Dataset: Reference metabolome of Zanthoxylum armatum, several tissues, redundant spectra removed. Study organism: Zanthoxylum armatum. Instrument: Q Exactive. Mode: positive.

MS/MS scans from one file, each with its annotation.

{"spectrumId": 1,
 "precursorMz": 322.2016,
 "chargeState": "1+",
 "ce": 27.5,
 "ms2": [[55.055, 3], [59.050, 3], [69.071, 8, "C5H9+"], [71.050, 17, "C4H7O+"], [73.066, 5, "C4H9O+"], [79.055, 7, "C6H7+"], [81.071, 28, "C6H9+"], [93.070, 20, "C7H9+"], [95.086, 3], [97.065, 3], [107.086, 15, "C8H11+"], [109.102, 4], [135.044, 3], [135.068, 10], [135.117, 31, "C10H15+ loss of C8H13NO4"], [152.071, 24, "C8H10NO2+ loss of C10H18O2"], [153.128, 100, "C10H17O+ loss of C8H11NO3"], [290.089, 4]]}
Assignment: Composition C18H28NO4+; not identified further. Estimated probability 0.99.

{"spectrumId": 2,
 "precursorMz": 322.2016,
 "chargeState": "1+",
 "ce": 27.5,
 "ms2": [[67.055, 5, "C5H7+"], [70.066, 29, "C4H8N+"], [79.055, 100, "C6H7+"], [81.071, 12, "C6H9+"], [91.055, 20, "C7H7+"], [95.050, 9, "C6H7O+"], [105.070, 15, "C8H9+"], [107.050, 6, "C7H7O+"], [107.086, 71, "C8H11+"], [133.102, 8, "C10H13+ loss of C8H15NO4"], [137.084, 5], [147.117, 9, "C11H15+ loss of C7H13NO4"], [155.094, 5], [175.112, 5, "C12H15O+ loss of C6H13NO3"], [197.105, 8], [244.170, 11, "C16H22NO+ loss of C2H6O3"], [262.180, 11, "C16H24NO2+ loss of C2H4O2"], [304.191, 66, "C18H26NO3+ loss of H2O"]]}
Assignment: Likely formula C18H27NO4 ([M+H]+, ion C18H28NO4+). Estimated probability 0.95.

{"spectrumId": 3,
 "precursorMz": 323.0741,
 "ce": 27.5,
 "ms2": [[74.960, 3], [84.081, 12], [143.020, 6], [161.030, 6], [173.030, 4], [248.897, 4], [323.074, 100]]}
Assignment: No annotation.

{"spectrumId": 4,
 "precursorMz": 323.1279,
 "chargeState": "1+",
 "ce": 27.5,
 "ms2": [[203.086, 17, "C16H11+ loss of C4H8O4"], [220.088, 6, "C16H12O+•"], [231.081, 21, "C17H11O+ loss of C3H8O3"], [241.086, 8, "C15H13O3+ loss of C5H6O"], [248.083, 27, "C17H12O2+•"], [259.076, 9, "C18H11O2+ loss of C2H8O2"], [263.107, 21, "C18H15O2+ loss of C2H4O2"], [265.086, 6, "C17H13O3+ loss of C3H6O"], [269.081, 6, "C16H13O4+ loss of C4H6"], [276.078, 18, "C18H12O3+•"], [277.086, 12, "C18H13O3+ loss of C2H6O"], [291.102, 49, "C19H15O3+ loss of CH4O"], [292.109, 9], [293.081, 9, "C18H13O4+ loss of C2H6"], [305.118, 7, "C20H17O3+ loss of H2O"], [307.097, 5, "C19H15O4+ loss of CH4"], [308.104, 11, "C19H16O4+•"], [323.128, 100, "precursor"]]}
Assignment: Composition C20H19O4+; not identified further. Estimated probability 1.00.

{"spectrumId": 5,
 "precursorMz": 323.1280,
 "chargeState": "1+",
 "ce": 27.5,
 "ms2": [[135.044, 98, "C8H7O2+ loss of C12H12O2"], [136.052, 10, "C8H8O2+•"], [151.076, 30, "C9H11O2+ loss of C11H8O2"], [185.060, 10, "C12H9O2+ loss of C8H10O2"], [201.091, 18, "C13H13O2+ loss of C7H6O2"], [219.081, 8, "C16H11O+ loss of C4H8O3"], [233.096, 10, "C17H13O+ loss of C3H6O3"], [235.076, 8, "C16H11O2+ loss of C4H8O2"], [261.091, 21, "C18H13O2+ loss of C2H6O2"], [262.099, 11, "C18H14O2+•"], [265.123, 13, "C18H17O2+ loss of C2H2O2"], [277.086, 9, "C18H13O3+ loss of C2H6O"], [292.110, 30, "C19H16O3+•"], [293.081, 12, "C18H13O4+ loss of C2H6"], [293.117, 17, "C19H17O3+ loss of CH2O"], [295.097, 8, "C18H15O4+ loss of C2H4"], [308.105, 34, "C19H16O4+•"], [323.128, 100, "precursor"]]}
Assignment: Composition C20H19O4+; not identified further. Estimated probability 0.99.

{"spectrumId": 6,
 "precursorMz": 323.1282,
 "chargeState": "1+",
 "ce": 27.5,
 "ms2": [[105.070, 10, "C8H9+"], [133.065, 8, "C9H9O+ loss of C11H10O3"], [137.060, 13, "C8H9O2+ loss of C12H10O2"], [161.060, 75, "C10H9O2+ loss of C10H10O2"], [202.078, 16, "C16H10+•"], [203.086, 28, "C16H11+ loss of C4H8O4"], [219.080, 10, "C16H11O+ loss of C4H8O3"], [220.088, 10, "C16H12O+•"], [231.081, 49, "C17H11O+ loss of C3H8O3"], [232.088, 7], [247.076, 9, "C17H11O2+ loss of C3H8O2"], [248.083, 22, "C17H12O2+•"], [259.076, 38, "C18H11O2+ loss of C2H8O2"], [260.084, 27, "C18H12O2+•"], [263.107, 21, "C18H15O2+ loss of C2H4O2"], [276.078, 19, "C18H12O3+•"], [291.102, 100, "C19H15O3+ loss of CH4O"], [323.128, 87, "precursor"]]}
Assignment: Composition C20H19O4+; not identified further. Estimated probability 1.00.

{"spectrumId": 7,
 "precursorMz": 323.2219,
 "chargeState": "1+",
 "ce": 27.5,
 "ms2": [[67.055, 25, "C5H7+"], [69.071, 18, "C5H9+"], [79.055, 13, "C6H7+"], [81.071, 14, "C6H9+"], [91.055, 12, "C7H7+"], [93.071, 12, "C7H9+"], [95.050, 12, "C6H7O+"], [95.086, 8, "C7H11+"], [99.081, 100, "C6H11O+"], [105.070, 10, "C8H9+"], [107.086, 7, "C8H11+"], [109.065, 16, "C7H9O+"], [119.086, 8, "C9H11+"], [131.086, 8, "C10H11+ loss of C9H20O4"], [135.081, 11, "C9H11O+ loss of C10H20O3"], [273.185, 18, "C18H25O2+ loss of CH6O2"], [291.195, 19, "C18H27O3+ loss of CH4O"], [305.212, 8, "C19H29O3+ loss of H2O"]]}
Assignment: Composition C19H31O4+; not identified further. Estimated probability 1.00.

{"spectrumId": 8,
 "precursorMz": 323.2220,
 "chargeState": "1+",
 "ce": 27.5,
 "ms2": [[57.034, 27, "C3H5O+"], [67.055, 25, "C5H7+"], [79.055, 10, "C6H7+"], [81.071, 15, "C6H9+"], [85.066, 32, "C5H9O+"], [91.055, 8, "C7H7+"], [93.071, 12, "C7H9+"], [95.050, 43, "C6H7O+"], [105.070, 7, "C8H9+"], [107.086, 9, "C8H11+"], [109.065, 29, "C7H9O+"], [113.060, 100, "C6H9O2+"], [135.044, 12, "C8H7O2+ loss of C11H24O2"], [135.081, 23, "C9H11O+ loss of C10H20O3"], [217.159, 8, "C15H21O+ loss of C4H10O3"], [273.185, 14, "C18H25O2+ loss of CH6O2"], [291.102, 7], [291.196, 41, "C18H27O3+ loss of CH4O"]]}
Assignment: Composition C19H31O4+; not identified further. Estimated probability 0.98.

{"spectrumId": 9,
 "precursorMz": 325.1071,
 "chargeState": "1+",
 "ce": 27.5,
 "ms2": [[123.044, 33, "C7H7O2+"], [135.044, 100, "C8H7O2+ loss of C11H10O3"], [173.060, 66, "C11H9O2+ loss of C8H8O3"], [175.076, 17, "C11H11O2+ loss of C8H6O3"], [185.060, 17, "C12H9O2+ loss of C7H8O3"], [197.060, 17, "C13H9O2+ loss of C6H8O3"], [203.070, 13, "C12H11O3+ loss of C7H6O2"], [203.086, 26, "C16H11+ loss of C3H6O5"], [231.081, 23, "C17H11O+ loss of C2H6O4"], [249.091, 29, "C17H13O2+ loss of C2H4O3"], [254.058, 23, "C15H10O4+•"], [255.065, 58, "C15H11O4+ loss of C4H6O"], [267.066, 16, "C16H11O4+ loss of C3H6O"], [277.086, 38, "C18H13O3+ loss of CH4O2"], [289.086, 26, "C19H13O3+ loss of 2 H2O"], [295.097, 14, "C18H15O4+ loss of CH2O"], [307.097, 41, "C19H15O4+ loss of H2O"], [325.107, 27, "precursor"]]}
Assignment: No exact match. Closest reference: Sesamin, c1cc2c(cc1C1OCC3C(c4ccc5c(c4)OCO5)OCC13)OCO2 ([M+H-H2O]+ 337.1071), shifted by -12.0000 (-C). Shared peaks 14, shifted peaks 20. Ion formula C19H17O5+. The link is tentative.

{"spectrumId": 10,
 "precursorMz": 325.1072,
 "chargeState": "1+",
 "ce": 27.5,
 "ms2": [[123.044, 34, "C7H7O2+"], [135.044, 100, "C8H7O2+ loss of C11H10O3"], [165.128, 19], [173.060, 67, "C11H9O2+ loss of C8H8O3"], [175.076, 17, "C11H11O2+ loss of C8H6O3"], [185.060, 21, "C12H9O2+ loss of C7H8O3"], [197.060, 18, "C13H9O2+ loss of C6H8O3"], [203.086, 31, "C16H11+ loss of C3H6O5"], [231.081, 28, "C17H11O+ loss of C2H6O4"], [249.091, 31, "C17H13O2+ loss of C2H4O3"], [254.057, 26, "C15H10O4+•"], [255.065, 65, "C15H11O4+ loss of C4H6O"], [267.065, 18, "C16H11O4+ loss of C3H6O"], [277.086, 46, "C18H13O3+ loss of CH4O2"], [289.086, 32, "C19H13O3+ loss of 2 H2O"], [307.097, 52, "C19H15O4+ loss of H2O"], [307.227, 32], [325.107, 31, "precursor"]]}
Assignment: Level 3: related to the [M+H-H2O]+ ion of Sesamin, c1cc2c(cc1C1OCC3C(c4ccc5c(c4)OCO5)OCC13)OCO2, with -C (-12.0000 Da). 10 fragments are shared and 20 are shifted. That gives C19H17O5+. Treat the relationship as a lead only.

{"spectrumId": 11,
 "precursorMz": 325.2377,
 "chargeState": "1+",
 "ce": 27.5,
 "ms2": [[55.055, 24, "C4H7+"], [67.055, 38, "C5H7+"], [69.071, 28, "C5H9+"], [79.055, 31, "C6H7+"], [81.071, 43, "C6H9+"], [91.055, 36, "C7H7+"], [93.071, 37, "C7H9+"], [95.086, 31, "C7H11+"], [97.065, 22, "C6H9O+"], [105.070, 43, "C8H9+"], [107.086, 29, "C8H11+"], [109.102, 22, "C8H13+"], [119.086, 35, "C9H11+"], [133.101, 24, "C10H13+ loss of C9H20O4"], [275.201, 100, "C18H27O2+ loss of CH6O2"], [283.061, 22], [289.181, 20], [307.227, 41, "C19H31O3+ loss of H2O"]]}
Assignment: Composition C19H33O4+; not identified further. Estimated probability 1.00.

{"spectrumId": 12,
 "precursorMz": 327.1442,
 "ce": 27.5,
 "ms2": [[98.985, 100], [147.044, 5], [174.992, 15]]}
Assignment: Not annotated.

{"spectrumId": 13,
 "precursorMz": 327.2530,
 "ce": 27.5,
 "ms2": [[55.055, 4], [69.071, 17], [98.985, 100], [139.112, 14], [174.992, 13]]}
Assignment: Unknown.

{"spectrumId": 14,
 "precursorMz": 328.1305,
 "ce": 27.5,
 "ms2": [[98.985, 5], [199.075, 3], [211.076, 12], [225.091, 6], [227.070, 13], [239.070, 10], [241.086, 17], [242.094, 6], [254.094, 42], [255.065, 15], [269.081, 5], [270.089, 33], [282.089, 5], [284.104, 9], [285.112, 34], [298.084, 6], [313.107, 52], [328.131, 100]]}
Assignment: No annotation.

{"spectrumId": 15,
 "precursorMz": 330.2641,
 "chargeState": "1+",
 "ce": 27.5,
 "ms2": [[55.055, 21, "C4H7+"], [67.055, 92, "C5H7+"], [69.071, 24, "C5H9+"], [79.055, 20, "C6H7+"], [81.071, 55, "C6H9+"], [83.086, 16, "C6H11+"], [91.055, 16, "C7H7+"], [93.071, 32, "C7H9+"], [95.086, 27, "C7H11+"], [98.985, 59], [107.086, 15, "C8H11+"], [109.102, 71, "C8H13+"], [119.086, 14, "C9H11+"], [139.112, 13, "C9H15O+ loss of C9H21NO3"], [155.107, 37, "C9H15O2+ loss of C9H21NO2"], [173.118, 100, "C9H17O3+ loss of C9H19NO"], [277.217, 36, "C18H29O2+ loss of 2 H2O + NH3"], [295.227, 17, "C18H31O3+ loss of H2O + NH3"]]}
Assignment: Likely formula C18H32O4 ([M+NH4]+, ion C18H36NO4+). Estimated probability 0.96.

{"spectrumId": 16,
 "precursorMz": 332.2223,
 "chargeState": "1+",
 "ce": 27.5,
 "ms2": [[70.066, 10, "C4H8N+"], [100.076, 4, "C5H10NO+"], [105.070, 5, "C8H9+"], [107.086, 4, "C8H11+"], [119.086, 4, "C9H11+"], [128.071, 6, "C6H10NO2+"], [131.086, 9, "C10H11+"], [133.102, 6, "C10H13+ loss of C10H17NO3"], [135.081, 4, "C9H11O+ loss of C11H19NO2"], [142.087, 4, "C7H12NO2+ loss of C13H18O"], [145.101, 4, "C11H13+ loss of C9H17NO3"], [168.102, 14, "C9H14NO2+ loss of C11H16O"], [173.133, 10, "C13H17+ loss of C7H13NO3"], [178.087, 4, "C10H12NO2+ loss of C10H18O"], [194.118, 4, "C11H16NO2+ loss of C9H14O"], [199.148, 4, "C15H19+ loss of C5H11NO3"], [302.175, 6, "C18H24NO3+ loss of C2H6"], [332.222, 100, "precursor"]]}
Assignment: Composition C20H30NO3+; not identified further. Estimated probability 0.99.

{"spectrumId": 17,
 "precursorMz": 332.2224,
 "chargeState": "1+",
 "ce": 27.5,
 "ms2": [[95.050, 3], [105.071, 3], [148.112, 16, "C10H14N+ loss of C10H16O3"], [192.102, 5, "C11H14NO2+ loss of C9H16O"], [194.118, 100, "C11H16NO2+ loss of C9H14O"], [332.222, 22, "precursor"]]}
Assignment: Composition C20H30NO3+; not identified further. Estimated probability 1.00.

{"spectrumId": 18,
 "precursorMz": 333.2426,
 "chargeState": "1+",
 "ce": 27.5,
 "ms2": [[57.071, 2], [69.071, 7, "C5H9+"], [81.071, 9, "C6H9+"], [93.070, 2], [105.071, 2], [107.086, 3, "C8H11+"], [109.065, 3, "C7H9O+"], [113.024, 2], [123.117, 5, "C9H15+"], [135.044, 5, "C8H7O2+ loss of C13H26O"], [145.101, 2], [153.055, 8, "C8H9O3+ loss of C13H24"], [197.118, 6, "C11H17O3+ loss of C10H16"], [209.117, 63, "C12H17O3+ loss of C9H16"], [223.133, 7, "C13H19O3+ loss of C8H14"], [251.163, 2], [277.181, 3, "C17H25O3+ loss of C4H8"], [333.242, 100, "precursor"]]}
Assignment: Likely formula C21H32O3 ([M+H]+, ion C21H33O3+). Estimated probability 0.96.

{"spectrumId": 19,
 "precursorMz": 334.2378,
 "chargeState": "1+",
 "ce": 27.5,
 "ms2": [[55.055, 10, "C4H7+"], [67.055, 13, "C5H7+"], [69.071, 15, "C5H9+"], [70.066, 100, "C4H8N+"], [72.045, 13, "C3H6NO+"], [81.071, 19, "C6H9+"], [83.050, 28, "C5H7O+"], [93.070, 12, "C7H9+"], [95.050, 14, "C6H7O+"], [95.086, 17, "C7H11+"], [107.086, 10, "C8H11+"], [109.065, 18, "C7H9O+"], [165.128, 88, "C11H17O+ loss of C9H15NO2"], [191.143, 10, "C13H19O+ loss of C7H13NO2"], [212.165, 9, "C12H22NO2+ loss of C8H10O"], [220.170, 10, "C14H22NO+ loss of C6H10O2"], [236.201, 21, "C15H26NO+ loss of C5H6O2"], [289.217, 12, "C19H29O2+ loss of CH3NO"]]}
Assignment: Composition C20H32NO3+; not identified further. Estimated probability 1.00.

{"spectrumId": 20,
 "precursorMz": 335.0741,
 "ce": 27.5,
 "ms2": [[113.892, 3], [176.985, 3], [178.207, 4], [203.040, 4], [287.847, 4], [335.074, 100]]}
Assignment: Unknown.

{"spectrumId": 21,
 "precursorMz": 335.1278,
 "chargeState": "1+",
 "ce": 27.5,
 "ms2": [[231.081, 10, "C17H11O+ loss of C4H8O3"], [245.096, 6, "C18H13O+ loss of C3H6O3"], [246.104, 9, "C18H14O+•"], [247.076, 8, "C17H11O2+ loss of C4H8O2"], [259.076, 6, "C18H11O2+ loss of C3H8O2"], [261.091, 10, "C18H13O2+ loss of C3H6O2"], [262.099, 6, "C18H14O2+•"], [273.091, 13, "C19H13O2+ loss of C2H6O2"], [274.099, 8, "C19H14O2+•"], [277.122, 10, "C19H17O2+ loss of C2H2O2"], [289.086, 28, "C19H13O3+ loss of C2H6O"], [290.093, 6], [303.102, 27, "C20H15O3+ loss of CH4O"], [304.109, 40, "C20H16O3+•"], [305.081, 13, "C19H13O4+ loss of C2H6"], [305.117, 15, "C20H17O3+ loss of CH2O"], [320.104, 15, "C20H16O4+•"], [335.128, 100, "precursor"]]}
Assignment: Composition C21H19O4+; not identified further. Estimated probability 1.00.

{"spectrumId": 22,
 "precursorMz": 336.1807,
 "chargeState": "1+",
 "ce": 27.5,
 "ms2": [[67.055, 3], [69.034, 14, "C4H5O+"], [81.071, 5, "C6H9+"], [107.086, 6, "C8H11+"], [109.065, 3], [123.081, 5, "C8H11O+"], [125.096, 100, "C8H13O+"], [151.112, 22, "C10H15O+ loss of C8H11NO4"], [302.176, 4]]}
Assignment: Composition C18H26NO5+; not identified further. Estimated probability 1.00.

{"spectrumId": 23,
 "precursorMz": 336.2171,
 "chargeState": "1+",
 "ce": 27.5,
 "ms2": [[67.055, 20, "C5H7+"], [70.066, 57, "C4H8N+"], [79.055, 100, "C6H7+"], [81.071, 25, "C6H9+"], [91.055, 44, "C7H7+"], [93.070, 13, "C7H9+"], [95.050, 16, "C6H7O+"], [105.070, 47, "C8H9+"], [107.086, 61, "C8H11+"], [119.086, 16, "C9H11+"], [133.101, 12, "C10H13+"], [137.084, 11, "C8H11NO+•"], [147.117, 59, "C11H15+ loss of C8H15NO4"], [155.094, 10], [175.112, 12, "C12H15O+ loss of C7H15NO3"], [244.170, 17, "C16H22NO+ loss of C3H8O3"], [262.180, 22, "C16H24NO2+ loss of C3H6O2"], [318.206, 74, "C19H28NO3+ loss of H2O"]]}
Assignment: Likely formula C19H29NO4 ([M+H]+, ion C19H30NO4+). Estimated probability 0.82.

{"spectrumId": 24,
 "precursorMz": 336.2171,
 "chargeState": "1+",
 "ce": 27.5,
 "ms2": [[55.055, 14, "C4H7+"], [67.055, 18, "C5H7+"], [69.071, 36, "C5H9+"], [71.050, 30, "C4H7O+"], [79.055, 26, "C6H7+"], [81.071, 90, "C6H9+"], [91.055, 17, "C7H7+"], [93.071, 77, "C7H9+"], [95.086, 24, "C7H11+"], [107.050, 21, "C7H7O+"], [107.086, 72, "C8H11+"], [109.101, 13, "C8H13+"], [135.044, 14, "C8H7O2+"], [135.117, 98, "C10H15+"], [153.128, 100, "C10H17O+ loss of C9H13NO3"], [241.158, 14, "C17H21O+ loss of C2H9NO3"], [304.105, 15], [305.113, 19]]}
Assignment: Likely formula C19H26O4 ([M+NH4]+, ion C19H30NO4+). Estimated probability 0.95.

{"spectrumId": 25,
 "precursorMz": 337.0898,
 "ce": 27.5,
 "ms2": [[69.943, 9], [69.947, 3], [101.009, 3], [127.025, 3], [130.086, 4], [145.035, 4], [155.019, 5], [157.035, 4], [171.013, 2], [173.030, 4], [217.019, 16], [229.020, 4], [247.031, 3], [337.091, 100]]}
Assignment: Unknown.

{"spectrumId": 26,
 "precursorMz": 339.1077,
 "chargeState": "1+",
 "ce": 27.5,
 "ms2": [[91.055, 13, "C7H7+"], [119.050, 27, "C8H7O+"], [147.044, 100, "C9H7O2+ loss of C7H12O6"], [311.091, 5]]}
Assignment: Composition C16H19O8+; not identified further. Estimated probability 1.00.

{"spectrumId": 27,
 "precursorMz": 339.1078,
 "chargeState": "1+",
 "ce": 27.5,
 "ms2": [[91.055, 10, "C7H7+"], [119.050, 25, "C8H7O+"], [147.044, 100, "C9H7O2+ loss of C7H12O6"]]}
Assignment: Composition C16H19O8+; not identified further. Estimated probability 1.00.

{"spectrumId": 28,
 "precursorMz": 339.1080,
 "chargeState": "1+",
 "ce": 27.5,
 "ms2": [[69.034, 6, "C4H5O+"], [81.034, 10, "C5H5O+"], [85.029, 5, "C4H5O2+"], [91.055, 100, "C7H7+"], [109.029, 7, "C6H5O2+"], [127.039, 13, "C6H7O3+"], [177.055, 6, "C10H9O3+ loss of C6H10O5"]]}
Assignment: Composition C16H19O8+; not identified further. Estimated probability 1.00.

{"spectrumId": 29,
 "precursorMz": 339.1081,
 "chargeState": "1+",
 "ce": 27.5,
 "ms2": [[56.050, 5], [61.012, 4], [69.034, 5, "C4H5O+"], [81.034, 10, "C5H5O+"], [85.029, 4], [89.039, 7, "C7H5+"], [104.053, 8], [109.029, 4], [117.034, 20, "C8H5O+"], [120.081, 17], [135.044, 5, "C8H7O2+"], [137.060, 5, "C8H9O2+"], [145.029, 52, "C9H5O2+ loss of C7H14O6"], [146.064, 4], [149.060, 8, "C9H9O2+ loss of C7H10O6"], [166.087, 9], [177.055, 100, "C10H9O3+ loss of C6H10O5"], [321.096, 12]]}
Assignment: Level 4: C16H19O8+.
